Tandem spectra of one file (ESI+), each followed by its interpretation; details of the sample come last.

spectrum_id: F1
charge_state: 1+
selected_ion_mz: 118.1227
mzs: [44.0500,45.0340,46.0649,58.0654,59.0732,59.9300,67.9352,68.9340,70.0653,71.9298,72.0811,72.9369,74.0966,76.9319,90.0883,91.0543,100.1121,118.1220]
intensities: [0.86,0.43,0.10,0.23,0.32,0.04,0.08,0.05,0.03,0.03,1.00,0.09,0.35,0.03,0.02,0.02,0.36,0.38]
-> [M+H]+ of N,N-Diethylethanolamine (C6H15NO); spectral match. CCN(CC)CCO. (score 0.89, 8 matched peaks).
Peaks: 44.0500 C2H6N+ (C4H10O lost); 45.0340 C2H5O+ (C4H11N lost); 46.0649 C2H8N+ (C4H8O lost); 58.0654 C3H8N+ (C3H8O lost); 70.0653 C4H8N+ (C2H8O lost); 72.0811 C4H10N+ (C2H6O lost); 74.0966 C4H12N+ (C2H4O lost); 100.1121 C6H14N+ (H2O lost); 118.1220 precursor

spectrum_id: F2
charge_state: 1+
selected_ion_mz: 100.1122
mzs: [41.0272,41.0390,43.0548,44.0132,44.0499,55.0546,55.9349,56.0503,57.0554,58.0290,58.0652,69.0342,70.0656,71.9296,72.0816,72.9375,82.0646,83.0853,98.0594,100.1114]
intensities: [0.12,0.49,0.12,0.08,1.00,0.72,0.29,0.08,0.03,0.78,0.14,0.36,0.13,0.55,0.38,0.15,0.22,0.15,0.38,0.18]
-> Ion C6H14N+, likely [M+H]+ of C6H13N; structure open. Confidence 0.95.
Ranked candidates for C6H13N [M+H]+: 13% CC1CCCCN1; 6% Cyclohexylamine, NC1CCCCC1; 3% 2,5-dimethylpyrrolidine, CC1CCC(C)N1; 78% not listed
Peaks: 41.0390 C3H5+ (C3H9N lost); 43.0548 C3H7+ (C3H7N lost); 44.0499 C2H6N+ (C4H8 lost); 55.0546 C4H7+ (C2H7N lost); 56.0503 C3H6N+ (C3H8 lost); 58.0652 C3H8N+ (C3H6 lost); 70.0656 C4H8N+ (C2H6 lost); 72.0816 C4H10N+ (C2H4 lost); 83.0853 C6H11+ (NH3 lost); 100.1114 precursor

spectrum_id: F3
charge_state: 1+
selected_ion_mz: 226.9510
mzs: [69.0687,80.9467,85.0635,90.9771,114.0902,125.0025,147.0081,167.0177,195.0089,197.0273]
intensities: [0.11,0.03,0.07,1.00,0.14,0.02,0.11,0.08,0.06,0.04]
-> Unknown.

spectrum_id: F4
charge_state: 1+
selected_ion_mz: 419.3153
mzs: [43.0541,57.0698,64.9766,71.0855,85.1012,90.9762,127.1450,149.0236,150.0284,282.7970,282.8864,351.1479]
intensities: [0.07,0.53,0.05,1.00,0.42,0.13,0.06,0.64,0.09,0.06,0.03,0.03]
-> Bis(3,5,5-trimethylhexyl) phthalate, C26H42O4, [M+H]+, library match (level 2). SMILES CC(CCOC(=O)c1ccccc1C(=O)OCCC(C)CC(C)(C)C)CC(C)(C)C Alternative with the same formula: Maxacalcitol (C=C1C(=CC=C2CCCC3(C)C2CCC3C(C)OCCC(C)(C)O)CC(O)CC1O). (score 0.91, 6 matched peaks).
Peaks: 43.0541 C3H7+; 57.0698 C4H9+; 71.0855 C5H11+; 85.1012 C6H13+; 149.0236 C8H5O3+

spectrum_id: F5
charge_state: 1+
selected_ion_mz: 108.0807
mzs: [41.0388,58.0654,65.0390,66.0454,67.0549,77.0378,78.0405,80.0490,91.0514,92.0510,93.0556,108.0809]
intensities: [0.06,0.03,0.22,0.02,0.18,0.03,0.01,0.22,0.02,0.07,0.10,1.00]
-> The ion is C7H10N+. Likely class: Pyridines and derivatives. Confidence 1.00.
Peaks: 41.0388 C3H5+ (C4H5N lost); 58.0654 C3H8N+ (C4H2 lost); 65.0390 C5H5+ (C2H5N lost); 67.0549 C5H7+ (C2H3N lost); 77.0378 C6H5+ (CH5N lost); 80.0490 C5H6N+ (C2H4 lost); 108.0809 precursor

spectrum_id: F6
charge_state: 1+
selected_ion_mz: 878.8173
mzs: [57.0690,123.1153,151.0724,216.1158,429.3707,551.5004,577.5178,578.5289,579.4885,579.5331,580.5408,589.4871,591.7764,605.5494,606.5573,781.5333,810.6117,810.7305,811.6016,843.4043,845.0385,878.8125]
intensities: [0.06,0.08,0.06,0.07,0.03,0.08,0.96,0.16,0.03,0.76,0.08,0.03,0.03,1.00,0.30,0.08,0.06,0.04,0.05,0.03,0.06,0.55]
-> Level 3: TG 52:1 | C55H104O6 | [M+NH4]+.
Peaks: 57.0690 C4H9+; 551.5004 C35H67O4+; 577.5178 C37H69O4+; 579.5331 C37H71O4+; 605.5494 C39H73O4+; 878.8125 precursor

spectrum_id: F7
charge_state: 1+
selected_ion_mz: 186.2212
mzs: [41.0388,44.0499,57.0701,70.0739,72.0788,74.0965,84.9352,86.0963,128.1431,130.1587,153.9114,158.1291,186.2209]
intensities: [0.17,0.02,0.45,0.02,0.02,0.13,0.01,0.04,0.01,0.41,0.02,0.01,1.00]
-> The ion is C12H28N+. Likely class: Organonitrogen compounds. Confidence 1.00.
Peaks: 41.0388 C3H5+ (C9H23N lost); 57.0701 C4H9+ (C8H19N lost); 74.0965 C4H12N+ (C8H16 lost); 86.0963 C5H12N+ (C7H16 lost); 130.1587 C8H20N+ (C4H8 lost); 186.2209 precursor

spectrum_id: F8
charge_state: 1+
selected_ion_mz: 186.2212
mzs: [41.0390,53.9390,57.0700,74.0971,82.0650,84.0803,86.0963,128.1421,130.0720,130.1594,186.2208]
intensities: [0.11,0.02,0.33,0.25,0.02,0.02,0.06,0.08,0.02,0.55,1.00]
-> The ion is C12H28N+. Confidence 1.00.
Peaks: 41.0390 C3H5+ (C9H23N lost); 57.0700 C4H9+ (C8H19N lost); 74.0971 C4H12N+ (C8H16 lost); 86.0963 C5H12N+ (C7H16 lost); 128.1421 C8H18N+ (C4H10 lost); 130.1594 C8H20N+ (C4H8 lost); 186.2208 precursor

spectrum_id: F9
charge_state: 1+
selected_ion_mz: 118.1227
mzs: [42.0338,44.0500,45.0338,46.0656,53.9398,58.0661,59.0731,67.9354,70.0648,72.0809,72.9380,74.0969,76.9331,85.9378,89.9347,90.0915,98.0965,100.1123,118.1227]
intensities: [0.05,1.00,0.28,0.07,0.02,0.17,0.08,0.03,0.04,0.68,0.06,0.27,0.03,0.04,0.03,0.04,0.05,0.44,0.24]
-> Putatively N,N-Diethylethanolamine (C6H15NO, [M+H]+): CCN(CC)CCO. (Organic nitrogen compounds / Organonitrogen compounds). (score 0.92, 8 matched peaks).
Peaks: 44.0500 C2H6N+ (C4H10O lost); 45.0338 C2H5O+ (C4H11N lost); 46.0656 C2H8N+ (C4H8O lost); 70.0648 C4H8N+ (C2H8O lost); 72.0809 C4H10N+ (C2H6O lost); 74.0969 C4H12N+ (C2H4O lost); 100.1123 C6H14N+ (H2O lost); 118.1227 precursor

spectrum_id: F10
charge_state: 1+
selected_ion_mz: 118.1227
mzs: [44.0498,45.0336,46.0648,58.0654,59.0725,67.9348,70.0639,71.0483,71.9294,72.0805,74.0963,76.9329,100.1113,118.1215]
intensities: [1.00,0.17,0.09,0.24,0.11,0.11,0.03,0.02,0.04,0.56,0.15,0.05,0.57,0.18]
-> N,N-Diethylethanolamine, C6H15NO, [M+H]+, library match (level 2). SMILES CCN(CC)CCO. Compound class: Organic nitrogen compounds > Organonitrogen compounds. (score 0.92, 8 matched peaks).
Peaks: 44.0498 C2H6N+ (C4H10O lost); 45.0336 C2H5O+ (C4H11N lost); 46.0648 C2H8N+ (C4H8O lost); 58.0654 C3H8N+ (C3H8O lost); 72.0805 C4H10N+ (C2H6O lost); 74.0963 C4H12N+ (C2H4O lost); 100.1113 C6H14N+ (H2O lost); 118.1215 precursor

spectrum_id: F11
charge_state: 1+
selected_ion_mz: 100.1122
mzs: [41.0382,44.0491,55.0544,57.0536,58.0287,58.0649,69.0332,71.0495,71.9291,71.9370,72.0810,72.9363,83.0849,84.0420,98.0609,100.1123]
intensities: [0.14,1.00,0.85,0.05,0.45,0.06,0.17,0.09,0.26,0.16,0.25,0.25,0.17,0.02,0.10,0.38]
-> Ion C6H14N+, likely [M+H]+ of C6H13N; structure open. Confidence 0.96.
Ranked candidates for C6H13N [M+H]+: 13% CC1CCCCN1; 6% Cyclohexylamine, NC1CCCCC1; 3% 2,5-dimethylpyrrolidine, CC1CCC(C)N1; 78% not listed
Peaks: 41.0382 C3H5+ (C3H9N lost); 44.0491 C2H6N+ (C4H8 lost); 55.0544 C4H7+ (C2H7N lost); 58.0649 C3H8N+ (C3H6 lost); 72.0810 C4H10N+ (C2H4 lost); 83.0849 C6H11+ (NH3 lost); 100.1123 precursor

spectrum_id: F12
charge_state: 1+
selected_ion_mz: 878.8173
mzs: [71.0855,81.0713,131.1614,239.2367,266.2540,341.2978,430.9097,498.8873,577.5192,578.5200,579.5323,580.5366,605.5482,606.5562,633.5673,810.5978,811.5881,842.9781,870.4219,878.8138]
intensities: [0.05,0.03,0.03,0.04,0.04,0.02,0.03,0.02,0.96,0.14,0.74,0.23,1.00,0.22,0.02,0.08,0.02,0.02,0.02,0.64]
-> Lipid: TG 52:1 (C55H104O6, [M+NH4]+).
Peaks: 71.0855 C5H11+; 577.5192 C37H69O4+; 579.5323 C37H71O4+; 605.5482 C39H73O4+; 878.8138 precursor

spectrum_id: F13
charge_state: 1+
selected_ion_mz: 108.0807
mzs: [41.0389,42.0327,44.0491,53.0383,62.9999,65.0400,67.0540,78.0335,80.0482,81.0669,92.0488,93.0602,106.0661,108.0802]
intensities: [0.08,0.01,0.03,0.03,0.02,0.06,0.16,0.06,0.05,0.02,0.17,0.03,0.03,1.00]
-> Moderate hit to 2,6-Dimethylpyridine, Cc1cccc(C)n1; C7H9N as [M+H]+. The formula is firmer than the structure. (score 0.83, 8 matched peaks).
Peaks: 41.0389 C3H5+ (C4H5N lost); 67.0540 C5H7+ (C2H3N lost); 92.0488 C6H6N+ (CH4 lost); 108.0802 precursor

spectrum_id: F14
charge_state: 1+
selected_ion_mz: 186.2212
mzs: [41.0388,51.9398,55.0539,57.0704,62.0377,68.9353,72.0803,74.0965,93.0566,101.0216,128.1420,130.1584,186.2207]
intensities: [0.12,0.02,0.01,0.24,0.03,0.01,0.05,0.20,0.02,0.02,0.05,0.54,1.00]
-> The ion is C12H28N+. Likely class: Organonitrogen compounds. Confidence 1.00.
Peaks: 41.0388 C3H5+ (C9H23N lost); 57.0704 C4H9+ (C8H19N lost); 72.0803 C4H10N+ (C8H18 lost); 74.0965 C4H12N+ (C8H16 lost); 130.1584 C8H20N+ (C4H8 lost); 186.2207 precursor

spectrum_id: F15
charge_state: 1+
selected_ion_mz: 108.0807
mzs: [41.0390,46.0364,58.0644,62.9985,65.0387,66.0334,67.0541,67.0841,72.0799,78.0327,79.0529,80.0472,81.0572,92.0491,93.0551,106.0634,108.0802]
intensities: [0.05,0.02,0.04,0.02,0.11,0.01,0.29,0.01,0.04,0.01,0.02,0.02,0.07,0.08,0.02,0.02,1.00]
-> Tentative: 2,6-Dimethylpyridine (C7H9N, [M+H]+), Cc1cccc(C)n1, or a close isomer. Could also be 3,5-Dimethylpyridine (Cc1cncc(C)c1). (Organoheterocyclic compounds > Pyridines and derivatives). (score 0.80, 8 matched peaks).
Peaks: 41.0390 C3H5+ (C4H5N lost); 65.0387 C5H5+ (C2H5N lost); 67.0541 C5H7+ (C2H3N lost); 92.0491 C6H6N+ (CH4 lost); 108.0802 precursor

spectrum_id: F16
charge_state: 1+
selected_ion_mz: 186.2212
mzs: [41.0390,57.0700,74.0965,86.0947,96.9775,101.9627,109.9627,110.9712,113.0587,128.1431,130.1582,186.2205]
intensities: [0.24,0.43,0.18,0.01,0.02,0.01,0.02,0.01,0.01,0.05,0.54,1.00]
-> The ion is C12H28N+. Likely class: Organonitrogen compounds. Confidence 1.00.
Peaks: 41.0390 C3H5+ (C9H23N lost); 57.0700 C4H9+ (C8H19N lost); 74.0965 C4H12N+ (C8H16 lost); 128.1431 C8H18N+ (C4H10 lost); 130.1582 C8H20N+ (C4H8 lost); 186.2205 precursor

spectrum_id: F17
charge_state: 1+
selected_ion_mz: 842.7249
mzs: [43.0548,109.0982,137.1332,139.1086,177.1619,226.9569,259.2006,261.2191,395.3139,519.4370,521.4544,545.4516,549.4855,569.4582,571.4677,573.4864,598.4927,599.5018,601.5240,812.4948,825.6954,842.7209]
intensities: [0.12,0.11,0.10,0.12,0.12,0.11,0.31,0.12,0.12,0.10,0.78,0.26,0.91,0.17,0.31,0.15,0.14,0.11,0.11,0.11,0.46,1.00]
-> [M+NH4]+ of TG 50:5, C53H92O6 (rule-based lipid annotation).
Peaks: 43.0548 C3H7+; 395.3139 C24H43O4+; 521.4544 C33H61O4+; 549.4855 C35H65O4+; 573.4864 C37H65O4+; 598.4927 C39H66O4+•; 599.5018 C39H67O4+; 825.6954 C53H93O6+ (NH3 lost); 842.7209 precursor

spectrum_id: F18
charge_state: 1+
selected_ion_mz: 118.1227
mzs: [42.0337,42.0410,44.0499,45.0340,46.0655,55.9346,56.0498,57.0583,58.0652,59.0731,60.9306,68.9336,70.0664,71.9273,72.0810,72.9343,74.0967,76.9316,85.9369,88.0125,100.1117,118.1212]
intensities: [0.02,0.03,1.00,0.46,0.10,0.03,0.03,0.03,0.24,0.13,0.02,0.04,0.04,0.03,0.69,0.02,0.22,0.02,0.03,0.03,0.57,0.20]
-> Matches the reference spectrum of N,N-Diethylethanolamine. Formula C6H15NO, ion [M+H]+, structure CCN(CC)CCO. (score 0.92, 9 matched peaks).
Peaks: 44.0499 C2H6N+ (C4H10O lost); 45.0340 C2H5O+ (C4H11N lost); 46.0655 C2H8N+ (C4H8O lost); 56.0498 C3H6N+ (C3H10O lost); 58.0652 C3H8N+ (C3H8O lost); 72.0810 C4H10N+ (C2H6O lost); 74.0967 C4H12N+ (C2H4O lost); 100.1117 C6H14N+ (H2O lost); 118.1212 precursor

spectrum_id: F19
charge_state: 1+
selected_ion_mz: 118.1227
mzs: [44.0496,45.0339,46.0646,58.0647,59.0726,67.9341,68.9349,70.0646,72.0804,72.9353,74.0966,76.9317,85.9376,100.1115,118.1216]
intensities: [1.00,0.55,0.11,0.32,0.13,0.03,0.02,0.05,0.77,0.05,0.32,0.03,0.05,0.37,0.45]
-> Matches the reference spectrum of N,N-Diethylethanolamine. Formula C6H15NO, ion [M+H]+, structure CCN(CC)CCO. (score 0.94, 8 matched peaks).
Peaks: 44.0496 C2H6N+ (C4H10O lost); 45.0339 C2H5O+ (C4H11N lost); 46.0646 C2H8N+ (C4H8O lost); 58.0647 C3H8N+ (C3H8O lost); 70.0646 C4H8N+ (C2H8O lost); 72.0804 C4H10N+ (C2H6O lost); 74.0966 C4H12N+ (C2H4O lost); 100.1115 C6H14N+ (H2O lost); 118.1216 precursor

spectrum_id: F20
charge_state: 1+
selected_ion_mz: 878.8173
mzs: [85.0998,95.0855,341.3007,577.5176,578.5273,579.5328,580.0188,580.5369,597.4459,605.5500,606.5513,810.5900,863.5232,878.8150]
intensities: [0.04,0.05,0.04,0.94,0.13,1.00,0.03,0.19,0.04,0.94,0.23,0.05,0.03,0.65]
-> Lipid: TG 52:1 (C55H104O6, [M+NH4]+). Sum composition; the individual chains are not resolved.
Peaks: 95.0855 C7H11+; 577.5176 C37H69O4+; 579.5328 C37H71O4+; 605.5500 C39H73O4+; 878.8150 precursor

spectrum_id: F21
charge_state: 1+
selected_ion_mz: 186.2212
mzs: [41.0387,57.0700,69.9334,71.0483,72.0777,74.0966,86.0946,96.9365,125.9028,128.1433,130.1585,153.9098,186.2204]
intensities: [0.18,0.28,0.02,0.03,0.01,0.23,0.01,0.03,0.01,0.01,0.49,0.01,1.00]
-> The ion is C12H28N+. Likely class: Organonitrogen compounds. Confidence 1.00.
Peaks: 41.0387 C3H5+ (C9H23N lost); 57.0700 C4H9+ (C8H19N lost); 74.0966 C4H12N+ (C8H16 lost); 130.1585 C8H20N+ (C4H8 lost); 186.2204 precursor

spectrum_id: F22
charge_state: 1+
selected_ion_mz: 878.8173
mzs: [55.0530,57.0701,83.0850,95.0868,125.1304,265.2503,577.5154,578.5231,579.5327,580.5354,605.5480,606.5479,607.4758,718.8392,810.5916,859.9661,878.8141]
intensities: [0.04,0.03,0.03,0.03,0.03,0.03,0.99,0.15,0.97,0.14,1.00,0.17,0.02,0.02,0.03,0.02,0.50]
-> Lipid: TG 52:1 (C55H104O6, [M+NH4]+).
Peaks: 577.5154 C37H69O4+; 579.5327 C37H71O4+; 605.5480 C39H73O4+; 878.8141 precursor

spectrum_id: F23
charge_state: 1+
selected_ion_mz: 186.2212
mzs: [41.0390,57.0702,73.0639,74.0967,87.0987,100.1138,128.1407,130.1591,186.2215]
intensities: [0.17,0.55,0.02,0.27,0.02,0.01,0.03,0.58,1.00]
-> The ion is C12H28N+. Likely class: Organonitrogen compounds. Confidence 1.00.
Peaks: 41.0390 C3H5+ (C9H23N lost); 57.0702 C4H9+ (C8H19N lost); 74.0967 C4H12N+ (C8H16 lost); 130.1591 C8H20N+ (C4H8 lost); 186.2215 precursor

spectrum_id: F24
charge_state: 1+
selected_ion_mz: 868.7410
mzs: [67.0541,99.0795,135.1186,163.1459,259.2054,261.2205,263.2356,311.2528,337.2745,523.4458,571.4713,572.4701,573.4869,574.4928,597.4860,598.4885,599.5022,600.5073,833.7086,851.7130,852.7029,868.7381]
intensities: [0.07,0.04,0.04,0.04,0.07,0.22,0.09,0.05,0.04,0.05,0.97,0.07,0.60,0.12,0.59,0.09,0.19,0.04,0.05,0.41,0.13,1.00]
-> Level 3: TG 52:6 | C55H94O6 | [M+NH4]+.
Peaks: 67.0541 C5H7+; 99.0795 C6H11O+; 259.2054 C18H27O+; 261.2205 C18H29O+; 263.2356 C18H31O+; 571.4713 C37H63O4+; 573.4869 C37H65O4+; 597.4860 C39H65O4+; 599.5022 C39H67O4+; 851.7130 C55H95O6+ (NH3 lost); 852.7029 C54H94NO6+ (CH4 lost); 868.7381 precursor

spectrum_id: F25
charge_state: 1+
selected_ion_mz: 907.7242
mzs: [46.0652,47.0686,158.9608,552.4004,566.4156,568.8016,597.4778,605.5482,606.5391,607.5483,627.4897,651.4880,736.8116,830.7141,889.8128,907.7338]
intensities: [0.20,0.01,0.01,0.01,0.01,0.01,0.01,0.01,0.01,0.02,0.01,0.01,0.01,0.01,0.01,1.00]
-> Unassigned.

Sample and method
Source: Homo sapiens
Mass spectrometer: 6545 Q-TOF LC/MS
Study: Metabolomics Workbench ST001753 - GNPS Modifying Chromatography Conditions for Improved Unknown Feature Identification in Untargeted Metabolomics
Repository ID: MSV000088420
